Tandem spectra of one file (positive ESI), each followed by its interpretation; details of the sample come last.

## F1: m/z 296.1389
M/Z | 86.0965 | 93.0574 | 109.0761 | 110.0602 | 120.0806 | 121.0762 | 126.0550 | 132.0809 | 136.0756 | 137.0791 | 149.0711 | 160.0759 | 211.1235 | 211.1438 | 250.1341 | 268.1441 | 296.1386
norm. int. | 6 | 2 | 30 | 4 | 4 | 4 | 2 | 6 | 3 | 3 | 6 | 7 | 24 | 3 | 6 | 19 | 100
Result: Ion C17H18N3O2+, likely [M+H]+ of C17H17N3O2; structure open. Likely class: Carboxylic acids and derivatives. Elutes at 1.9 min.
Structure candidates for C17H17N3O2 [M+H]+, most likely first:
- O=C1NCC(=O)N(Cc2ccccn2)C1Cc1ccccc1 (in silico) 0.11
- something else 0.89
Annotated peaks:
- 86.0965: C5H12N+
- 109.0761: C6H9N2+
- 110.0602: C6H8NO+
- 120.0806: C8H10N+
- 121.0762: C7H9N2+
- 126.0550: C6H8NO2+
- 132.0809: C9H10N+
- 136.0756: C8H10NO+
- 149.0711: C8H9N2O+
- 160.0759: C10H10NO+
- 211.1235: C14H15N2+ (loss of C3H3NO2)
- 250.1341: C16H16N3+ (loss of CH2O2)
- 268.1441: C16H18N3O+ (loss of CO)
- 296.1386: C17H18N3O2+ (precursor)

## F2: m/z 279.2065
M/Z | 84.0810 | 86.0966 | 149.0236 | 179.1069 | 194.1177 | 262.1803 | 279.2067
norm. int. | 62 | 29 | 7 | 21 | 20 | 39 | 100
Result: Ion formula C16H27N2O2+; adduct and structure open. Elutes at 2.9 min.
Annotated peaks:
- 84.0810: C5H10N+
- 86.0966: C5H12N+
- 179.1069: C11H15O2+
- 194.1177: C11H16NO2+ (loss of C5H11N)
- 262.1803: C16H24NO2+ (loss of NH3)
- 279.2067: C16H27N2O2+ (precursor)

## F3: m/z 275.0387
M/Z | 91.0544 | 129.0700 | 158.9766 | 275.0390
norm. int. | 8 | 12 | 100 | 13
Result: Ion formula C16H13Cl2+; adduct and structure open. Elutes at 3.5 min.
Structure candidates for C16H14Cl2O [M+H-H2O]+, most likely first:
- 4-(3,4-dichlorophenyl)-1,2,3,4-tetrahydronaphthalen-1-ol, OC1CCC(c2ccc(Cl)c(Cl)c2)c2ccccc21 0.16
- something else 0.84
Annotated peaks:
- 91.0544: C7H7+
- 129.0700: C10H9+
- 158.9766: C7H5Cl2+
- 275.0390: C16H13Cl2+ (precursor)

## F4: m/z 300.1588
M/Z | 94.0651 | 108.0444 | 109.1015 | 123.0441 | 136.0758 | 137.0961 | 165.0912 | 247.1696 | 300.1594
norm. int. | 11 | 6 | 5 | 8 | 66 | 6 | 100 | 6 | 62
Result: Ion C18H22NO3+, likely [M+H]+ of C18H21NO3; structure open. Elutes at 4.0 min.
Structure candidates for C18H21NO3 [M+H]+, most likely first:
- CC(=O)c1ccc(NC(=O)C23CCC(CC2=O)C3(C)C)cc1 0.07
- CC(=O)c1ccc(NC(=O)C23CCC(C2)C(C)(C)C3=O)cc1 0.04
- something else 0.89
Annotated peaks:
- 94.0651: C6H8N+
- 108.0444: C6H6NO+
- 109.1015: C8H13+
- 123.0441: C7H7O2+
- 136.0758: C8H10NO+
- 137.0961: C9H13O+
- 165.0912: C10H13O2+
- 300.1594: C18H22NO3+ (precursor)

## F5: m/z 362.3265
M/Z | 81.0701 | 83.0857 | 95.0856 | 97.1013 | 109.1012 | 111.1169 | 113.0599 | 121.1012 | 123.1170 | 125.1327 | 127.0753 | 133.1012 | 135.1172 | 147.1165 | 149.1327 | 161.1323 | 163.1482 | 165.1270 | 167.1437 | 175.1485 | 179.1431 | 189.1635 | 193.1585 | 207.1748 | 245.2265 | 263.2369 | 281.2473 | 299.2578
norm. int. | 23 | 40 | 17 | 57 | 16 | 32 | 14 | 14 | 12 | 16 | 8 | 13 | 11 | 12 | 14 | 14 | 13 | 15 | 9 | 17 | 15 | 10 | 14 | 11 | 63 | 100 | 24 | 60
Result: Ion C20H44NO4+, likely [M+NH4]+ of C20H40O4; structure open. Likely class: Fatty Acyls. Elutes at 4.3 min.
Annotated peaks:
- 81.0701: C6H9+
- 83.0857: C6H11+
- 95.0856: C7H11+
- 97.1013: C7H13+
- 109.1012: C8H13+
- 111.1169: C8H15+
- 113.0599: C6H9O2+
- 121.1012: C9H13+
- 123.1170: C9H15+
- 125.1327: C9H17+
- 127.0753: C7H11O2+
- 133.1012: C10H13+
- 135.1172: C10H15+
- 147.1165: C11H15+
- 149.1327: C11H17+
- 161.1323: C12H17+
- 163.1482: C12H19+
- 165.1270: C11H17O+
- 167.1437: C11H19O+
- 175.1485: C13H19+
- 179.1431: C12H19O+
- 189.1635: C14H21+
- 193.1585: C13H21O+
- 245.2265: C18H29+
- 263.2369: C18H31O+ (loss of C2H13NO3)
- 281.2473: C18H33O2+ (loss of C2H11NO2)
- 299.2578: C18H35O3+ (loss of C2H9NO)

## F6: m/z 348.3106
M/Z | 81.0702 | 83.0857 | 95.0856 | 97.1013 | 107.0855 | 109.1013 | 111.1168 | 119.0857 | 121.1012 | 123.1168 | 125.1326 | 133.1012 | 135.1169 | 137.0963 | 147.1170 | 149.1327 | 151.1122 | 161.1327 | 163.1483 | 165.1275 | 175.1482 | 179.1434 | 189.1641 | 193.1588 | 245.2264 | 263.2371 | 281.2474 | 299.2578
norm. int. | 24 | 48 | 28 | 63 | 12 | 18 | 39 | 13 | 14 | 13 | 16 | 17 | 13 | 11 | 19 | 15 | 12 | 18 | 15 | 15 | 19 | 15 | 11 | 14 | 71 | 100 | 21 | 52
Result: Ion C19H42NO4+, likely [M+NH4]+ of C19H38O4; structure open. Elutes at 4.4 min.
Structure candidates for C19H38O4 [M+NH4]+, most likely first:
- 9-hydroxy-10-methoxyoctadecanoic acid, CCCCCCCCC(OC)C(O)CCCCCCCC(=O)O 0.23
- methyl 9,18-dihydroxyoctadecanoate, COC(=O)CCCCCCCC(O)CCCCCCCCCO 0.08
- 10-hydroxy-9-methoxyoctadecanoic acid, CCCCCCCCC(O)C(CCCCCCCC(=O)O)OC 0.07
- methyl 10,18-dihydroxyoctadecanoate, COC(=O)CCCCCCCCC(O)CCCCCCCCO 0.04
- something else 0.58
Annotated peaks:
- 81.0702: C6H9+
- 83.0857: C6H11+
- 95.0856: C7H11+
- 97.1013: C7H13+
- 107.0855: C8H11+
- 109.1013: C8H13+
- 111.1168: C8H15+
- 119.0857: C9H11+
- 121.1012: C9H13+
- 123.1168: C9H15+
- 125.1326: C9H17+
- 133.1012: C10H13+
- 135.1169: C10H15+
- 137.0963: C9H13O+
- 147.1170: C11H15+
- 149.1327: C11H17+
- 151.1122: C10H15O+
- 161.1327: C12H17+
- 163.1483: C12H19+
- 165.1275: C11H17O+
- 175.1482: C13H19+
- 179.1434: C12H19O+
- 189.1641: C14H21+
- 245.2264: C18H29+
- 263.2371: C18H31O+ (loss of CH11NO3)
- 281.2474: C18H33O2+ (loss of CH9NO2)
- 299.2578: C18H35O3+ (loss of CH7NO)

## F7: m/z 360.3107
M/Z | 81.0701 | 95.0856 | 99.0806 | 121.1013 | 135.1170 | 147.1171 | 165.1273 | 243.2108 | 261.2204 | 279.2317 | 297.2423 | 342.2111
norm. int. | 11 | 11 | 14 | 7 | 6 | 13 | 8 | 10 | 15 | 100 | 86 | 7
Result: Ion C20H42NO4+, likely [M+NH4]+ of C20H38O4; structure open. Likely class: Fatty Acyls. Elutes at 4.6 min.
Annotated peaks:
- 81.0701: C6H9+
- 95.0856: C7H11+
- 99.0806: C6H11O+
- 121.1013: C9H13+
- 135.1170: C10H15+
- 147.1171: C11H15+
- 165.1273: C11H17O+
- 243.2108: C18H27+
- 261.2204: C18H29O+ (loss of C2H13NO3)
- 279.2317: C18H31O2+ (loss of C2H11NO2)
- 297.2423: C18H33O3+ (loss of C2H9NO)

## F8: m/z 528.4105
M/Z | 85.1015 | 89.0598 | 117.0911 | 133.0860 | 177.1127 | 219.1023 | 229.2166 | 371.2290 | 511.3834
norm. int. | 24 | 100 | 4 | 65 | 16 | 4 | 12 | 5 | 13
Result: Ion C26H58NO9+, likely [M+NH4]+ of C26H54O9; structure open. Likely class: Organooxygen compounds. Elutes at 5.1 min.
Structure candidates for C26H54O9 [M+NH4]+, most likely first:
- CCCCCCCCCCOCCOCCOCCOCCOCCOCCOCCOCCO 0.46
- CC(C)CCCCCCCOCCOCCOCCOCCOCCOCCOCCOCCO 0.05
- something else 0.49
Annotated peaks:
- 85.1015: C6H13+
- 89.0598: C4H9O2+
- 117.0911: C6H13O2+
- 133.0860: C6H13O3+
- 177.1127: C8H17O4+
- 219.1023: C13H15O3+
- 229.2166: C14H29O2+
- 371.2290: C16H35O9+
- 511.3834: C26H55O9+ (loss of NH3)

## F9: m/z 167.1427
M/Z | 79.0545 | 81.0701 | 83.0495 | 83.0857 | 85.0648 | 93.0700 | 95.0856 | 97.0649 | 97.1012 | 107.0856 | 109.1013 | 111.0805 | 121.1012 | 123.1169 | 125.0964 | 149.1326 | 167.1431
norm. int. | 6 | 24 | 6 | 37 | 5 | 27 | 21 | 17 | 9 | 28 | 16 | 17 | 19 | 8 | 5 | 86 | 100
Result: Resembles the [M+H-2H2O]+ spectrum of 10-Hydroxydecanoic acid (O=C(O)CCCCCCCCCO, m/z 153.1274); the precursor differs by +CH2. Ion formula C11H19O+. Reads as one more CH2 (methylated form or homolog). Treat the relationship as a lead only. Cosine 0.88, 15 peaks. Elutes at 5.6 min.
Annotated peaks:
- 79.0545: C6H7+ (loss of C5H12O)
- 81.0701: C6H9+ (loss of C5H10O)
- 83.0495: C5H7O+ (loss of C6H12)
- 83.0857: C6H11+ (loss of C5H8O)
- 85.0648: C5H9O+ (loss of C6H10)
- 93.0700: C7H9+ (loss of C4H10O)
- 95.0856: C7H11+ (loss of C4H8O)
- 97.0649: C6H9O+ (loss of C5H10)
- 97.1012: C7H13+ (loss of C4H6O)
- 107.0856: C8H11+ (loss of C3H8O)
- 109.1013: C8H13+ (loss of C3H6O)
- 111.0805: C7H11O+ (loss of C4H8)
- 121.1012: C9H13+ (loss of C2H6O)
- 123.1169: C9H15+ (loss of C2H4O)
- 125.0964: C8H13O+ (loss of C3H6)
- 149.1326: C11H17+ (loss of H2O)
- 167.1431: C11H19O+ (precursor)

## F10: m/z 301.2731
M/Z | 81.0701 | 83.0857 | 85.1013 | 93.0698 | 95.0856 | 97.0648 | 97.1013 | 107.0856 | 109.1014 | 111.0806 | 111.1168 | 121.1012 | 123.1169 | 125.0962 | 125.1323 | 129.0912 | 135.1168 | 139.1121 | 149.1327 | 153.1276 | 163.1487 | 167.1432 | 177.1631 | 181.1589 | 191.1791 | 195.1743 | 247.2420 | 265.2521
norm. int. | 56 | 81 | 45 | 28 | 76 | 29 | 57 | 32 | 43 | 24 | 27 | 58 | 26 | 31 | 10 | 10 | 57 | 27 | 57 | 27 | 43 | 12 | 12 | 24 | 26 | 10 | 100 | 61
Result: Level 3: related to the [M+H]+ ion of 16-hydroxypalmitic acid, O=C(O)CCCCCCCCCCCCCCCO, with +C2H4 (+28.0313 Da). That gives C18H36O3 ([M+H]+). Suggests C2H4 more (chain two carbons longer, or two methyls). The scaffold is a hypothesis. Elutes at 5.7 min.
Annotated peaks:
- 81.0701: C6H9+
- 83.0857: C6H11+
- 85.1013: C6H13+
- 93.0698: C7H9+
- 95.0856: C7H11+
- 97.0648: C6H9O+
- 97.1013: C7H13+
- 107.0856: C8H11+
- 109.1014: C8H13+
- 111.0806: C7H11O+
- 111.1168: C8H15+
- 121.1012: C9H13+
- 123.1169: C9H15+
- 125.0962: C8H13O+
- 125.1323: C9H17+
- 129.0912: C7H13O2+
- 135.1168: C10H15+
- 139.1121: C9H15O+
- 149.1327: C11H17+
- 153.1276: C10H17O+
- 163.1487: C12H19+
- 247.2420: C18H31+ (loss of 3 H2O)
- 265.2521: C18H33O+ (loss of 2 H2O)

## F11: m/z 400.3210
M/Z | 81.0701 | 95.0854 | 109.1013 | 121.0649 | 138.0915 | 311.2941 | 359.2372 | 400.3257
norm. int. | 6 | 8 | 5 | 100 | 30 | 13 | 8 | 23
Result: Ion C26H42NO2+, likely [M+H]+ of C26H41NO2; structure open. Likely class: Phenols. Elutes at 6.2 min.
Annotated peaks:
- 81.0701: C6H9+
- 95.0854: C7H11+
- 109.1013: C8H13+
- 121.0649: C8H9O+
- 138.0915: C8H12NO+
- 311.2941: C20H39O2+ (loss of C6H3N)
- 400.3257: C26H42NO2+ (precursor)

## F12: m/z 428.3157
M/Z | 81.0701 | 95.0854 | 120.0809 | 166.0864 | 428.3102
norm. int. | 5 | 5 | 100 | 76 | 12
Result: [M+H]+ of FA 18:2 amide of phenylalanine, C27H41NO3; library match, given at the level the spectrum supports. Elutes at 6.4 min.
Annotated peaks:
- 81.0701: C6H9+
- 95.0854: C7H11+
- 120.0809: C8H10N+
- 166.0864: C9H12NO2+

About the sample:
Source: Homo sapiens
Instrument: Q Exactive
Material: tooth powder
Clinical group: no disease reported
Extract: methanol-water (1:1)
Method: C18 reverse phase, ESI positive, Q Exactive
Title: phase2 1000 teeth
Tags: Teeth, Stains
